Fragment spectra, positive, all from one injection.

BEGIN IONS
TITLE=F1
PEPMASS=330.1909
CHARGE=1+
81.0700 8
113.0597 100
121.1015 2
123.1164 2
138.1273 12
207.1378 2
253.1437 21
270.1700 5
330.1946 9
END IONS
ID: The ion is C16H28NO6+. Another ion of the same compound would help confirm this. (p = 0.91). Retention 236 s.
Fragment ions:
  81.0700 = C6H9+
  113.0597 = C6H9O2+
  138.1273 = C9H16N+
  253.1437 = C14H21O4+
  270.1700 = C14H24NO4+
  330.1946 = precursor

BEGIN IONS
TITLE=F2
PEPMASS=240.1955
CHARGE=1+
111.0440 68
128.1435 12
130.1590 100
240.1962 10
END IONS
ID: C14H26NO2+; most likely C14H25NO2 as [M+H]+. No structure assigned. (p = 0.92). Retention 240 s.
Possible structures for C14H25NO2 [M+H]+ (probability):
  0.45 [5-[(octylamino)methyl]furan-2-yl]methanol, CCCCCCCCNCc1ccc(CO)o1
  0.24 [5-[(dibutylamino)methyl]furan-2-yl]methanol, CCCCN(CCCC)Cc1ccc(CO)o1
  0.04 [5-[[bis(2-methylpropyl)amino]methyl]furan-2-yl]methanol, CC(C)CN(Cc1ccc(CO)o1)CC(C)C
  0.27 not listed
Fragment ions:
  111.0440 = C6H7O2+
  128.1435 = C8H18N+
  130.1590 = C8H20N+
  240.1962 = precursor

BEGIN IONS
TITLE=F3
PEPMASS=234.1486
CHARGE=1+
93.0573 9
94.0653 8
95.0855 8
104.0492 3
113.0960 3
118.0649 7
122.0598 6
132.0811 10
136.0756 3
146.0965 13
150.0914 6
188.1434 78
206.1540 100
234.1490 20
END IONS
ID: Level 3: related to the [M+H]+ ion of fusaric acid, CCCCc1ccc(C(=O)O)nc1, with +C4H6 (+54.0470 Da). That gives C14H19NO2 ([M+H]+). The link is tentative. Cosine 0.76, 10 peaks. Retention 246 s.
Fragment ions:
  94.0653 = C6H8N+
  104.0492 = C7H6N+
  118.0649 = C8H8N+
  132.0811 = C9H10N+
  146.0965 = C10H12N+
  188.1434 = C13H18N+
  206.1540 = C13H20NO+
  234.1490 = precursor

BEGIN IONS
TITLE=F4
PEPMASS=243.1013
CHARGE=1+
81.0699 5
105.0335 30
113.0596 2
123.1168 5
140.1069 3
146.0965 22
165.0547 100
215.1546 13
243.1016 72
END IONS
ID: C15H15O3+; most likely C15H14O3 as [M+H]+. No structure assigned. Class: Benzene and substituted derivatives. (p = 0.99). Retention 258 s.
Fragment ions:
  81.0699 = C6H9+
  105.0335 = C7H5O+
  165.0547 = C9H9O3+
  243.1016 = precursor

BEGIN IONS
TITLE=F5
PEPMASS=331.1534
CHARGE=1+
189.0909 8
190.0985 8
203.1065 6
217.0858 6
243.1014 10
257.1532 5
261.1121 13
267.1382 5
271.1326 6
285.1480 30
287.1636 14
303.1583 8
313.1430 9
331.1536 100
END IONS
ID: The ion is C19H23O5+. (p = 1.00). Retention 265 s.
Fragment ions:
  189.0909 = C12H13O2+
  190.0985 = C12H14O2+•
  203.1065 = C13H15O2+
  217.0858 = C13H13O3+
  243.1014 = C15H15O3+
  257.1532 = C17H21O2+
  261.1121 = C15H17O4+
  267.1382 = C18H19O2+
  271.1326 = C17H19O3+
  285.1480 = C18H21O3+
  287.1636 = C18H23O3+
  303.1583 = C18H23O4+
  313.1430 = C19H21O4+
  331.1536 = precursor

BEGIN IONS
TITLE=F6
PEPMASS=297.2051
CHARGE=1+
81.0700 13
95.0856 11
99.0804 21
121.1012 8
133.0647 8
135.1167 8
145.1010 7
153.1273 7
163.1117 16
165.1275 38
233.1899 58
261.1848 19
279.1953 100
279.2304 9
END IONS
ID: The ion is C17H29O4+. (p = 0.99). Retention 267 s.
Fragment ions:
  81.0700 = C6H9+
  95.0856 = C7H11+
  99.0804 = C6H11O+
  121.1012 = C9H13+
  133.0647 = C9H9O+
  135.1167 = C10H15+
  145.1010 = C11H13+
  153.1273 = C10H17O+
  163.1117 = C11H15O+
  165.1275 = C11H17O+
  233.1899 = C16H25O+
  261.1848 = C17H25O2+
  279.1953 = C17H27O3+

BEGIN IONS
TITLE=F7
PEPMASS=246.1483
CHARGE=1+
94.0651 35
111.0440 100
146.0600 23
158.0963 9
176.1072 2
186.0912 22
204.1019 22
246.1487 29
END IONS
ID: C15H20NO2+; most likely C15H19NO2 as [M+H]+. No structure assigned. (p = 0.82). Retention 267 s.
Fragment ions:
  94.0651 = C6H8N+
  111.0440 = C6H7O2+
  146.0600 = C9H8NO+
  158.0963 = C11H12N+
  186.0912 = C12H12NO+
  204.1019 = C12H14NO2+
  246.1487 = precursor

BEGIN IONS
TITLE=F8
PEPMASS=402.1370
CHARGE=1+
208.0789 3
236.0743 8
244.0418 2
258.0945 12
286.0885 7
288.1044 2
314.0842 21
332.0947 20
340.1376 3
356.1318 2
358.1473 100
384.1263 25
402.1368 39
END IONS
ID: Level 4: C21H24NO5S+. Retention 283 s.
Fragment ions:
  236.0743 = C12H14NO2S+
  258.0945 = C15H16NOS+
  286.0885 = C16H16NO2S+
  314.0842 = C17H16NO3S+
  332.0947 = C17H18NO4S+
  358.1473 = C20H24NO3S+
  384.1263 = C21H22NO4S+
  402.1368 = precursor

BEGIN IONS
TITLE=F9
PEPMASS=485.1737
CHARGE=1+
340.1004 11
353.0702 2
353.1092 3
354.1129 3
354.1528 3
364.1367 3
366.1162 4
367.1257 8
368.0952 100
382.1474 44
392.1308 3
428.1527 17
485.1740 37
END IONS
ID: C25H29N2O6S+; most likely C25H28N2O6S as [M+H]+. No structure assigned. Class: Carboxylic acids and derivatives. (p = 0.98). Retention 292 s.
Fragment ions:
  340.1004 = C19H18NO3S+
  367.1257 = C24H19N2S+
  368.0952 = C20H18NO4S+
  382.1474 = C22H24NO3S+
  428.1527 = C23H26NO5S+
  485.1740 = precursor

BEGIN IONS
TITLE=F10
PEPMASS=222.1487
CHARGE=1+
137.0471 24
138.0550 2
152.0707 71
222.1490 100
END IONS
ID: The ion is C13H20NO2+. Class: Benzene and substituted derivatives. (p = 1.00). Retention 292 s.
Fragment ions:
  137.0471 = C7H7NO2+•
  152.0707 = C8H10NO2+
  222.1490 = precursor

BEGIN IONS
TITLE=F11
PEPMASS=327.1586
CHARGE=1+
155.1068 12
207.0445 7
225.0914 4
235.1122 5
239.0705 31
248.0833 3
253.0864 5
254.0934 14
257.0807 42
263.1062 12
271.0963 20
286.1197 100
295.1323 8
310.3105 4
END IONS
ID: The ion is C20H23O4+. (p = 1.00). Retention 299 s.
Fragment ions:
  155.1068 = C9H15O2+
  235.1122 = C17H15O+
  239.0705 = C15H11O3+
  253.0864 = C16H13O3+
  254.0934 = C16H14O3+•
  257.0807 = C15H13O4+
  263.1062 = C18H15O2+
  271.0963 = C16H15O4+
  286.1197 = C17H18O4+•
  295.1323 = C19H19O3+

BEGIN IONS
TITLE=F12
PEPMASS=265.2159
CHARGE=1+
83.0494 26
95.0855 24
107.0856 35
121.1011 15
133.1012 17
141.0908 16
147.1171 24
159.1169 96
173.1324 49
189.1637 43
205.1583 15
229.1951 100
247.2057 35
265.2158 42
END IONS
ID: The ion is C17H29O2+. (p = 0.99). Retention 300 s.
Fragment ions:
  83.0494 = C5H7O+
  95.0855 = C7H11+
  107.0856 = C8H11+
  121.1011 = C9H13+
  133.1012 = C10H13+
  141.0908 = C8H13O2+
  147.1171 = C11H15+
  189.1637 = C14H21+
  205.1583 = C14H21O+
  229.1951 = C17H25+
  247.2057 = C17H27O+
  265.2158 = precursor

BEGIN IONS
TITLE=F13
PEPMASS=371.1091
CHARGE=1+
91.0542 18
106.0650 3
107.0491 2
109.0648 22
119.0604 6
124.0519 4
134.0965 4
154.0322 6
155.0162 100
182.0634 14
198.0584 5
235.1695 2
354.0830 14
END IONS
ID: The ion is C16H23N2O4S2+. Class: Benzene and substituted derivatives. (p = 0.98). Retention 301 s.
Fragment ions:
  91.0542 = C7H7+
  109.0648 = C7H9O+
  119.0604 = C7H7N2+
  134.0965 = C9H12N+
  154.0322 = C7H8NOS+
  155.0162 = C7H7O2S+
  182.0634 = C9H12NOS+
  198.0584 = C9H12NO2S+
  354.0830 = C16H20NO4S2+

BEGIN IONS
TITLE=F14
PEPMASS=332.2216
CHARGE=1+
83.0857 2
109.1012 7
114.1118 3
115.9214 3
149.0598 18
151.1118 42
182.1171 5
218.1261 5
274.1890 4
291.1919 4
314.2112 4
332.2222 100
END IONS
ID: The ion is C20H30NO3+. (p = 0.96). Retention 302 s.
Fragment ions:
  83.0857 = C6H11+
  109.1012 = C8H13+
  149.0598 = C9H9O2+
  151.1118 = C10H15O+
  182.1171 = C10H16NO2+
  314.2112 = C20H28NO2+
  332.2222 = precursor

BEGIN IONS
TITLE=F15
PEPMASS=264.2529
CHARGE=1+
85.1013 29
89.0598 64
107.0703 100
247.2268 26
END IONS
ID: C14H34NO3+; most likely C14H30O3 as [M+NH4]+. No structure assigned. Class: Organooxygen compounds. (p = 0.98). Retention 307 s.
Possible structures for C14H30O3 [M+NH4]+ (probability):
  0.30 2-(2-decoxyethoxy)ethanol, CCCCCCCCCCOCCOCCO
  0.07 2-[2-(8-methylnonoxy)ethoxy]ethanol, CC(C)CCCCCCCOCCOCCO
  0.63 not listed
Fragment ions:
  85.1013 = C6H13+
  107.0703 = C4H11O3+
  247.2268 = C14H31O3+

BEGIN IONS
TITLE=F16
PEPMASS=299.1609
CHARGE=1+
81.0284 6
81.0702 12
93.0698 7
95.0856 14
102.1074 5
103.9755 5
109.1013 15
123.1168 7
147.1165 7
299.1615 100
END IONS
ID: The ion is C17H24NaO3+. Another ion of the same compound would help confirm this. (p = 0.95). Retention 313 s.
Fragment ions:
  81.0702 = C6H9+
  93.0698 = C7H9+
  95.0856 = C7H11+
  109.1013 = C8H13+
  123.1168 = C9H15+
  147.1165 = C11H15+
  299.1615 = precursor

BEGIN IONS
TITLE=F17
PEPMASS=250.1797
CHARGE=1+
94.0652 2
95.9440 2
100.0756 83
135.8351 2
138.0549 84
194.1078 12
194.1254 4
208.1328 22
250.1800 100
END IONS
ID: C15H24NO2+; most likely C15H23NO2 as [M+H]+. No structure assigned. Class: Benzene and substituted derivatives. (p = 0.97). Retention 321 s.
Fragment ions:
  100.0756 = C5H10NO+
  138.0549 = C7H8NO2+
  208.1328 = C12H18NO2+
  250.1800 = precursor

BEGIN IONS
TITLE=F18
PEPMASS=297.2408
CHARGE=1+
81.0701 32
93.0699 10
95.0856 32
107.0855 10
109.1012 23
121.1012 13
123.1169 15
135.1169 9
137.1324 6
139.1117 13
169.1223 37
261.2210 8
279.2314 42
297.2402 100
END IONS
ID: Tentative: FA 18:2;O (C18H32O3, [M+H]+). Class: fatty acid. Retention 331 s.
Fragment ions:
  81.0701 = C6H9+
  93.0699 = C7H9+
  95.0856 = C7H11+
  107.0855 = C8H11+
  109.1012 = C8H13+
  121.1012 = C9H13+
  123.1169 = C9H15+
  135.1169 = C10H15+
  137.1324 = C10H17+
  139.1117 = C9H15O+
  261.2210 = C18H29O+
  279.2314 = C18H31O2+
  297.2402 = precursor

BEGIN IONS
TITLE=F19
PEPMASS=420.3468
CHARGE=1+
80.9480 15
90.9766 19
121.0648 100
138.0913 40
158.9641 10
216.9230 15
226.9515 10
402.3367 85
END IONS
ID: C26H46NO3+; most likely C26H45NO3 as [M+H]+. No structure assigned. Class: Phenols. (p = 0.98). Retention 333 s.
Possible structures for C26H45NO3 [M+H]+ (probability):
  0.24 12-hydroxy-N-[2-(4-hydroxyphenyl)ethyl]octadecanamide, CCCCCCC(O)CCCCCCCCCCC(=O)NCCc1ccc(O)cc1
  0.03 CCCCCCCCCC(O)CCCCCCCC(=O)NCCc1ccc(O)cc1 (in silico)
  0.73 not listed
Fragment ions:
  121.0648 = C8H9O+
  138.0913 = C8H12NO+
  402.3367 = C26H44NO2+

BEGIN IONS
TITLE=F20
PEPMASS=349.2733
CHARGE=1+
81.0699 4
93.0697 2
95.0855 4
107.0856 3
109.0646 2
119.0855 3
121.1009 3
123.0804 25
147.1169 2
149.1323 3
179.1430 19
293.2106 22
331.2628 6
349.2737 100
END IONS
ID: C22H37O3+; most likely C22H36O3 as [M+H]+. No structure assigned. (p = 0.78). Retention 341 s.
Possible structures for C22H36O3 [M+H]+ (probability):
  0.34 12,15-Epoxy-13,14-dimethyleicosa-10,12,14-trienoic acid, CCCCCc1oc(C=CCCCCCCCCC(=O)O)c(C)c1C
  0.66 not listed
Fragment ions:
  81.0699 = C6H9+
  93.0697 = C7H9+
  95.0855 = C7H11+
  107.0856 = C8H11+
  109.0646 = C7H9O+
  119.0855 = C9H11+
  121.1009 = C9H13+
  123.0804 = C8H11O+
  147.1169 = C11H15+
  149.1323 = C11H17+
  179.1430 = C12H19O+
  293.2106 = C18H29O3+
  331.2628 = C22H35O2+
  349.2737 = precursor

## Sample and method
Organism or sample type: Homo sapiens
Instrument: Q Exactive
Run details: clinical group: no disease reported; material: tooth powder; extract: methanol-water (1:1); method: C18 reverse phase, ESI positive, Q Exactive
Title: phase2 1000 teeth
Repository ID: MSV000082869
